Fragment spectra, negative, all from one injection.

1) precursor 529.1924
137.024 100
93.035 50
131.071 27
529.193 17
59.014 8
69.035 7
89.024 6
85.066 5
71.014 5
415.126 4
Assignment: Composition C24H33O13-; not identified further. CE 27.5.
Peak assignments: 59.014: C2H3O2-; 69.035: C4H5O-; 71.014: C3H3O2-; 85.066: C5H9O-; 89.024: C3H5O3-; 93.035: C6H5O-; 131.071: C6H11O3-; 137.024: C7H5O3-; 415.126: C18H23O11-; 529.193: C24H33O13- precursor

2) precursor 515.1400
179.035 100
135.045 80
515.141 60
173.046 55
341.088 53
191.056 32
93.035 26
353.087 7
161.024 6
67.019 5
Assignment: Composition C22H27O14-; not identified further. CE 27.5.
Peak assignments: 67.019: C4H3O-; 93.035: C6H5O-; 135.045: C8H7O2-; 161.024: C9H5O3-; 173.046: C7H9O5-; 179.035: C9H7O4-; 191.056: C7H11O6-; 341.088: C15H17O9-; 515.141: C22H27O14- precursor

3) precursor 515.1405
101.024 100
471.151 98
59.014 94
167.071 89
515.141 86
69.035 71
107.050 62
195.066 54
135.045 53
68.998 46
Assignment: Ion C22H27O14-, likely [M-H]- of C22H28O14; structure open. CE 27.5.
Peak assignments: 59.014: C2H3O2-; 68.998: C3HO2-; 69.035: C4H5O-; 101.024: C4H5O3-; 107.050: C7H7O-; 135.045: C8H7O2-; 167.071: C9H11O3-; 195.066: C10H11O4-; 471.151: C21H27O12-; 515.141: C22H27O14- precursor

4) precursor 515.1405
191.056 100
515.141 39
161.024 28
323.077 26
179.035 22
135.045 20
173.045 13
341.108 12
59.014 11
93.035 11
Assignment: Composition C22H27O14-; not identified further. CE 27.5.
Peak assignments: 59.014: C2H3O2-; 93.035: C6H5O-; 135.045: C8H7O2-; 161.024: C9H5O3-; 173.045: C7H9O5-; 179.035: C9H7O4-; 191.056: C7H11O6-; 323.077: C15H15O8-; 515.141: C22H27O14- precursor

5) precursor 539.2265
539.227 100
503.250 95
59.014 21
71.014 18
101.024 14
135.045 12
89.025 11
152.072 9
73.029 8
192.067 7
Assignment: Ion C24H40ClO11-, likely [M+Cl]- of C24H40O11; structure open. CE 27.5.
Peak assignments: 59.014: C2H3O2-; 71.014: C3H3O2-; 73.029: C3H5O2-; 89.025: C3H5O3-; 101.024: C4H5O3-; 135.045: C8H7O2-; 503.250: C24H39O11-; 539.227: C24H40ClO11- precursor

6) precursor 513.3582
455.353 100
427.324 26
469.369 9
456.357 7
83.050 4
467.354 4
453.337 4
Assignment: Composition C32H49O5-; not identified further. Class: Prenol lipids. CE 27.5.
Peak assignments: 83.050: C5H7O-; 427.324: C28H43O3-; 455.353: C30H47O3-; 467.354: C31H47O3-; 469.369: C31H49O3-

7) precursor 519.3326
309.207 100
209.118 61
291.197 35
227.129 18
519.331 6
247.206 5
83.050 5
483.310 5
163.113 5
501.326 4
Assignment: Composition C30H47O7-; not identified further. CE 27.5.
Peak assignments: 83.050: C5H7O-; 163.113: C11H15O-; 209.118: C12H17O3-; 227.129: C12H19O4-; 291.197: C18H27O3-; 309.207: C18H29O4-; 519.331: C30H47O7- precursor

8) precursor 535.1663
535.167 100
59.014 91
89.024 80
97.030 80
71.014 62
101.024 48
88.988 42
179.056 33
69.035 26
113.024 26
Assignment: Composition C22H31O15-; not identified further. CE 27.5.
Peak assignments: 59.014: C2H3O2-; 69.035: C4H5O-; 71.014: C3H3O2-; 88.988: C2HO4-; 89.024: C3H5O3-; 97.030: C5H5O2-; 101.024: C4H5O3-; 113.024: C5H5O3-; 179.056: C6H11O6-; 535.167: C22H31O15- precursor

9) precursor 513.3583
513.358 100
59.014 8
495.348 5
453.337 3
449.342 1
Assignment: Composition C32H49O5-; not identified further. CE 27.5.
Peak assignments: 59.014: C2H3O2-; 449.342: C31H45O2-; 495.348: C32H47O4-; 513.358: C32H49O5- precursor

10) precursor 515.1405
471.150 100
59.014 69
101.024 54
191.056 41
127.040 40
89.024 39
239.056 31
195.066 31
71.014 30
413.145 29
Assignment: Ion C22H27O14-, likely [M-H]- of C22H28O14; structure open. CE 27.5.
Peak assignments: 59.014: C2H3O2-; 71.014: C3H3O2-; 89.024: C3H5O3-; 101.024: C4H5O3-; 127.040: C6H7O3-; 191.056: C7H11O6-; 195.066: C10H11O4-; 239.056: C11H11O6-; 413.145: C19H25O10-; 471.150: C21H27O12-

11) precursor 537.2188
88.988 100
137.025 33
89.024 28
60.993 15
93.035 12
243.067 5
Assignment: Formula only (level 4): ion C23H37O14-; adduct uncertain. CE 27.5.
Peak assignments: 60.993: CHO3-; 88.988: C2HO4-; 89.024: C3H5O3-; 93.035: C6H5O-; 137.025: C7H5O3-; 243.067: C14H11O4-

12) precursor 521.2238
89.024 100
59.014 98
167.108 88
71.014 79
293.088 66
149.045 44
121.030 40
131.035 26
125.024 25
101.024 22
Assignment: Composition C23H37O13-; not identified further. CE 27.5.
Peak assignments: 59.014: C2H3O2-; 71.014: C3H3O2-; 89.024: C3H5O3-; 101.024: C4H5O3-; 121.030: C7H5O2-; 125.024: C6H5O3-; 131.035: C5H7O4-; 149.045: C5H9O5-; 167.108: C10H15O2-; 293.088: C11H17O9-

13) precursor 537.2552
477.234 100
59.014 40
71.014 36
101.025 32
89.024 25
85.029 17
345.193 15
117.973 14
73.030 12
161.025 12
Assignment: Composition C24H41O13-; not identified further. CE 27.5.
Peak assignments: 59.014: C2H3O2-; 71.014: C3H3O2-; 73.030: C3H5O2-; 85.029: C4H5O2-; 89.024: C3H5O3-; 101.025: C4H5O3-; 161.025: C9H5O3-; 345.193: C17H29O7-; 477.234: C22H37O11-

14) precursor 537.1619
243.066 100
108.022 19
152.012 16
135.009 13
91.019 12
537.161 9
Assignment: Ion C25H29O13-, likely [M-H]- of C25H30O13; structure open. CE 27.5.
Peak assignments: 108.022: C6H4O2-•; 152.012: C7H4O4-•; 243.066: C14H11O4-; 537.161: C25H29O13- precursor

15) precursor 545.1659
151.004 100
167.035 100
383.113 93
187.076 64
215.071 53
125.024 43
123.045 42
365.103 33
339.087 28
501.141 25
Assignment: Ion C27H29O12-, likely [M-H]- of C27H30O12; structure open. CE 27.5.
Peak assignments: 123.045: C7H7O2-; 125.024: C6H5O3-; 167.035: C8H7O4-; 187.076: C12H11O2-; 215.071: C13H11O3-; 339.087: C19H15O6-; 365.103: C21H17O6-; 383.113: C21H19O7-; 501.141: C25H25O11-

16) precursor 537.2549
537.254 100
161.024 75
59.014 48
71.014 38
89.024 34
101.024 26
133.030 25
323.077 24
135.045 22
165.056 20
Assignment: Ion C24H41O13-, likely [M-H]- of C24H42O13; structure open. CE 27.5.
Peak assignments: 59.014: C2H3O2-; 71.014: C3H3O2-; 89.024: C3H5O3-; 101.024: C4H5O3-; 133.030: C8H5O2-; 135.045: C8H7O2-; 161.024: C9H5O3-; 165.056: C9H9O3-; 537.254: C24H41O13- precursor

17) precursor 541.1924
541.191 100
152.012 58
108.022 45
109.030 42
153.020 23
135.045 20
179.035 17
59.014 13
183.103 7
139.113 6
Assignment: Ion C25H33O13-, likely [M-H]- of C25H34O13; structure open. CE 27.5.
Peak assignments: 59.014: C2H3O2-; 108.022: C6H4O2-•; 109.030: C6H5O2-; 135.045: C8H7O2-; 139.113: C9H15O-; 152.012: C7H4O4-•; 153.020: C7H5O4-; 179.035: C9H7O4-; 183.103: C10H15O3-; 541.191: C25H33O13- precursor

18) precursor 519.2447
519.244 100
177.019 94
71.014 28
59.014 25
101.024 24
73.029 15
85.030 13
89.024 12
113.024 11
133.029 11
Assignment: Composition C24H39O12-; not identified further. CE 27.5.
Peak assignments: 59.014: C2H3O2-; 71.014: C3H3O2-; 73.029: C3H5O2-; 85.030: C4H5O2-; 89.024: C3H5O3-; 101.024: C4H5O3-; 113.024: C5H5O3-; 133.029: C8H5O2-; 177.019: C9H5O4-; 519.244: C24H39O12- precursor

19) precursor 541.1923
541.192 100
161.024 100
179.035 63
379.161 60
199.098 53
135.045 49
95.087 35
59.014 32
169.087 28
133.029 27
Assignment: Ion C25H33O13-, likely [M-H]- of C25H34O13; structure open. CE 27.5.
Peak assignments: 59.014: C2H3O2-; 95.087: C7H11-; 133.029: C8H5O2-; 135.045: C8H7O2-; 161.024: C9H5O3-; 169.087: C9H13O3-; 179.035: C9H7O4-; 199.098: C10H15O4-; 379.161: C16H27O10-; 541.192: C25H33O13- precursor

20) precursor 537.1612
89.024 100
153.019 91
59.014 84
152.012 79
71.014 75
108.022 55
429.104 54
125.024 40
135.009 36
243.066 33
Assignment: Ion C25H29O13-, likely [M-H]- of C25H30O13; structure open. CE 27.5.
Peak assignments: 59.014: C2H3O2-; 71.014: C3H3O2-; 89.024: C3H5O3-; 108.022: C6H4O2-•; 125.024: C6H5O3-; 152.012: C7H4O4-•; 153.019: C7H5O4-; 243.066: C14H11O4-; 429.104: C18H21O12-

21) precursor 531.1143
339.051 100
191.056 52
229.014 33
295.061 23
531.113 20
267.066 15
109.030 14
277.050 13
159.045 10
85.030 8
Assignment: Composition C25H23O13-; not identified further. CE 27.5.
Peak assignments: 85.030: C4H5O2-; 109.030: C6H5O2-; 159.045: C10H7O2-; 191.056: C7H11O6-; 267.066: C16H11O4-; 277.050: C17H9O4-; 295.061: C17H11O5-; 339.051: C18H11O7-; 531.113: C25H23O13- precursor

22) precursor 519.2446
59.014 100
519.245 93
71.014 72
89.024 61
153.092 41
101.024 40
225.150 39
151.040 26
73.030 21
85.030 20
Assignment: Composition C24H39O12-; not identified further. CE 27.5.
Peak assignments: 59.014: C2H3O2-; 71.014: C3H3O2-; 73.030: C3H5O2-; 85.030: C4H5O2-; 89.024: C3H5O3-; 101.024: C4H5O3-; 151.040: C8H7O3-; 153.092: C9H13O2-; 225.150: C13H21O3-; 519.245: C24H39O12- precursor

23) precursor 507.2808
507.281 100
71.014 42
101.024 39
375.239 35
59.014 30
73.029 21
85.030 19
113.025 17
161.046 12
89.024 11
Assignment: Ion C24H43O11-, likely [M-H]- of C24H44O11; structure open. CE 27.5.
Peak assignments: 59.014: C2H3O2-; 71.014: C3H3O2-; 73.029: C3H5O2-; 85.030: C4H5O2-; 89.024: C3H5O3-; 101.024: C4H5O3-; 113.025: C5H5O3-; 161.046: C6H9O5-; 375.239: C19H35O7-; 507.281: C24H43O11- precursor

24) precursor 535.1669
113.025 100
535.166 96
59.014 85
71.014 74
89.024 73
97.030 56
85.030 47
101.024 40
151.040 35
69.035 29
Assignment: Composition C22H31O15-; not identified further. CE 27.5.
Peak assignments: 59.014: C2H3O2-; 69.035: C4H5O-; 71.014: C3H3O2-; 85.030: C4H5O2-; 89.024: C3H5O3-; 97.030: C5H5O2-; 101.024: C4H5O3-; 113.025: C5H5O3-; 151.040: C8H7O3-; 535.166: C22H31O15- precursor

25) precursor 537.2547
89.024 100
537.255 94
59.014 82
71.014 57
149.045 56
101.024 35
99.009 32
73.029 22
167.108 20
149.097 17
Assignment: Ion C24H41O13-, likely [M-H]- of C24H42O13; structure open. CE 27.5.
Peak assignments: 59.014: C2H3O2-; 71.014: C3H3O2-; 73.029: C3H5O2-; 89.024: C3H5O3-; 99.009: C4H3O3-; 101.024: C4H5O3-; 149.045: C5H9O5-; 149.097: C10H13O-; 167.108: C10H15O2-; 537.255: C24H41O13- precursor

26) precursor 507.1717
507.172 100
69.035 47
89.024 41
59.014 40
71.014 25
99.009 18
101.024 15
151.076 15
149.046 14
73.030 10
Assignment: Ion C21H31O14-, likely [M-H]- of C21H32O14; structure open. Class: Prenol lipids. CE 27.5.
Peak assignments: 59.014: C2H3O2-; 69.035: C4H5O-; 71.014: C3H3O2-; 73.030: C3H5O2-; 89.024: C3H5O3-; 99.009: C4H3O3-; 101.024: C4H5O3-; 149.046: C5H9O5-; 151.076: C9H11O2-; 507.172: C21H31O14- precursor

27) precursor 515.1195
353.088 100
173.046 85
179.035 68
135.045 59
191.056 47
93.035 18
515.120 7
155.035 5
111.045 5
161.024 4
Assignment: 3,4-di-O-caffeoylquinic acid, C25H24O12, [M-H]-, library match (level 2). SMILES O=C(C=Cc1ccc(O)c(O)c1)OC1CC(O)(C(=O)O)CC(O)C1OC(=O)C=Cc1ccc(O)c(O)c1. Compound class: Organic oxygen compounds / Organooxygen compounds. CE 27.5.
Peak assignments: 93.035: C6H5O-; 111.045: C6H7O2-; 135.045: C8H7O2- (*C=Cc1ccc(O)c(O)c1); 155.035: C7H7O4-; 161.024: C9H5O3- (*C(=O)C=Cc1ccc(O)c(O)c1); 173.046: C7H9O5-; 179.035: C9H7O4- caffeate; 191.056: C7H11O6- quinate; 353.088: C16H17O9-; 515.120: C25H23O12- precursor

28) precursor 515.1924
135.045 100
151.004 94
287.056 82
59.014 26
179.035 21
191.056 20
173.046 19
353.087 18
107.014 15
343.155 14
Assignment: Ion C27H31O10-, likely [M-H]- of C27H32O10; structure open. CE 27.5.
Peak assignments: 59.014: C2H3O2-; 135.045: C8H7O2-; 173.046: C7H9O5-; 179.035: C9H7O4-; 191.056: C7H11O6-; 287.056: C15H11O6-; 343.155: C20H23O5-; 353.087: C16H17O9-

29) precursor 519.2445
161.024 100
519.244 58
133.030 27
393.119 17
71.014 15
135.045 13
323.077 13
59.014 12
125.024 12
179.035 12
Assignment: Best ion formula, uncertain: C24H39O12-. CE 27.5.
Peak assignments: 59.014: C2H3O2-; 71.014: C3H3O2-; 125.024: C6H5O3-; 133.030: C8H5O2-; 135.045: C8H7O2-; 161.024: C9H5O3-; 179.035: C9H7O4-; 519.244: C24H39O12- precursor

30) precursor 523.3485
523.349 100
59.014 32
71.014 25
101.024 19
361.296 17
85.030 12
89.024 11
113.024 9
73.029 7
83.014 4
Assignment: Ion C26H51O10-, likely [M-H]- of C26H52O10; structure open. Class: Fatty Acyls. CE 27.5.
Peak assignments: 59.014: C2H3O2-; 71.014: C3H3O2-; 73.029: C3H5O2-; 83.014: C4H3O2-; 85.030: C4H5O2-; 89.024: C3H5O3-; 101.024: C4H5O3-; 113.024: C5H5O3-; 361.296: C20H41O5-; 523.349: C26H51O10- precursor
